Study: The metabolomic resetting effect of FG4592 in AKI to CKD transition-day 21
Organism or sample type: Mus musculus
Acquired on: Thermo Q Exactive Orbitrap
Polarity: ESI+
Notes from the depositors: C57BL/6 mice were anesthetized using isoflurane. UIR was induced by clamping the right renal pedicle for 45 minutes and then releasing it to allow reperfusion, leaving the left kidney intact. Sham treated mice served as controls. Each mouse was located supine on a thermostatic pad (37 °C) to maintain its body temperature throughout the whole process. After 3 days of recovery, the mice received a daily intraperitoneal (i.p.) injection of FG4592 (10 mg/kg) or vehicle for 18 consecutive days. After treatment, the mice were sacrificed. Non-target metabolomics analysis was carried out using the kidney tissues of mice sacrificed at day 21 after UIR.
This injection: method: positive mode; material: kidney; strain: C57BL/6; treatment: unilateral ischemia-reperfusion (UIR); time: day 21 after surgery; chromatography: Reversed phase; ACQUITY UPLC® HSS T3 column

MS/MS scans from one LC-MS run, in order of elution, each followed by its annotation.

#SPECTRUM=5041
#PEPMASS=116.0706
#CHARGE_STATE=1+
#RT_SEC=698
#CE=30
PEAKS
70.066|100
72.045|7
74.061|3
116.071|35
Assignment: C5H10NO2+; most likely C5H9NO2 as [M+H]+. No structure assigned. Likely class: Carboxylic acids and derivatives. Confidence 0.87.
Structure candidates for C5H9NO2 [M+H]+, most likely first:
- 0.45 Proline, O=C(O)C1CCCN1
- 0.55 not listed
Fragment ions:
- m/z 70.066 C4H8N+
- m/z 72.045 C3H6NO+
- m/z 116.071 C5H10NO2+ precursor

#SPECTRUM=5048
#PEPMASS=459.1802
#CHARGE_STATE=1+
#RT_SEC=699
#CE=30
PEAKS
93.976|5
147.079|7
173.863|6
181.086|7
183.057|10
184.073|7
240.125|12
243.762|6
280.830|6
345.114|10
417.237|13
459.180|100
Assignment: Unassigned.

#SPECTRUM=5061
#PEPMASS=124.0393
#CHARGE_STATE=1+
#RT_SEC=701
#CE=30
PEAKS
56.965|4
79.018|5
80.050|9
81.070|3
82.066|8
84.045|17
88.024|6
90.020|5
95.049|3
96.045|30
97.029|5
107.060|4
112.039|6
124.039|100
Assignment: The ion is C6H6NO2+. Confidence 1.00.
Structure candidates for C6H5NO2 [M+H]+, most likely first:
- 0.30 nicotinic acid, O=C(O)c1cccnc1
- 0.70 not listed
Fragment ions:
- m/z 79.018 C5H3O+
- m/z 80.050 C5H6N+
- m/z 96.045 C5H6NO+
- m/z 97.029 C5H5O2+
- m/z 124.039 C6H6NO2+ precursor
